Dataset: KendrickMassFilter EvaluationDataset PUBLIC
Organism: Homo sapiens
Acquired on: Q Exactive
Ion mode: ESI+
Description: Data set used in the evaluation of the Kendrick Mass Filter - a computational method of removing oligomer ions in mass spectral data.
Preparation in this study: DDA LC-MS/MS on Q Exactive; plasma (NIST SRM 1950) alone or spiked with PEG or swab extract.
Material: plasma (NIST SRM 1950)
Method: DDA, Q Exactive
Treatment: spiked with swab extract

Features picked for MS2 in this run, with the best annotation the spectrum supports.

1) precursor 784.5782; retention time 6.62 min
69.0702:34; 81.0700:33; 89.0598:243 C4H9O2+; 95.0856:33; 133.0860:132 C6H13O3+; 184.0736:67; 309.2783:999 C20H37O2+; 310.2816:68
C40H82NO13+; most likely C40H78O13 as [M+NH4]+. No structure assigned. Confidence 0.98.
Structure candidates for C40H78O13 [M+NH4]+, most likely first: 0.20 CCCCCCCCC=CCCCCCCCC(=O)OCCOCCOCCOCCOCCOCCOCCOCCOCCOCCOCCO (in silico) | 0.80 other

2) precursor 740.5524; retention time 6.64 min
69.0702:32; 89.0598:219 C4H9O2+; 133.0860:122 C6H13O3+; 177.1120:31; 309.2783:999 C20H37O2+; 310.2815:102
C38H78NO12+; most likely C38H74O12 as [M+NH4]+. No structure assigned. Class: Fatty Acyls. Confidence 1.00.
Structure candidates for C38H74O12 [M+NH4]+, most likely first: 0.22 CCCCCCCCC=CCCCCCCCC(=O)OCCOCCOCCOCCOCCOCCOCCOCCOCCOCCO (in silico) | 0.78 other

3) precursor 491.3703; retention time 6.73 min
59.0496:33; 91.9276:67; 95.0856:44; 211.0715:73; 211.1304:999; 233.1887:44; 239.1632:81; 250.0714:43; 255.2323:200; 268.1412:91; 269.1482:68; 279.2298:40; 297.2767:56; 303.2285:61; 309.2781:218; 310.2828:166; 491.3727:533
Not annotated.

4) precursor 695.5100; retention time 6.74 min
59.0496:179 C3H7O+; 69.0704:52 C5H9+; 71.0734:71; 81.0699:55 C6H9+; 86.0966:754 C5H12N+; 89.0598:147; 93.0699:41 C7H9+; 95.0856:127 C7H11+; 133.0862:105; 138.0549:39; 146.9818:738 C2H5NaO4P+; 177.1122:34; 259.0105:42; 264.2681:138 C18H34N+; 309.2791:567 C20H37O2+; 311.2928:35; 512.4442:999 C32H59NNaO2+; 513.4481:170; 561.0193:39; 636.4346:416 C34H64NNaO6P+ (C3H9N lost); 637.4421:46; 695.5137:141 C37H73N2NaO6P+ (precursor)
C37H73N2NaO6P+; most likely C37H73N2O6P as [M+Na]+. No structure assigned. Confidence 0.95.

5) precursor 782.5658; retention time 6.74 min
57.0704:67 C4H9+; 69.0700:37; 71.0859:67 C5H11+; 81.0700:53 C6H9+; 86.0966:432 C5H12N+; 89.0598:38; 91.9280:42; 93.0691:34; 95.0854:59 C7H11+; 109.1017:35; 143.1072:52 C8H15O2+; 146.9818:723 C2H5NaO4P+; 171.1382:245 C10H19O2+; 184.0734:999; 199.1687:310 C12H23O2+; 216.1510:36; 227.2017:146 C14H27O2+; 255.2325:66 C16H31O2+; 299.8655:33; 478.6628:38; 599.4991:51; 707.5017:36
The ion is C42H82NNaO8P+. Class: Glycerophospholipids. Confidence 0.95.
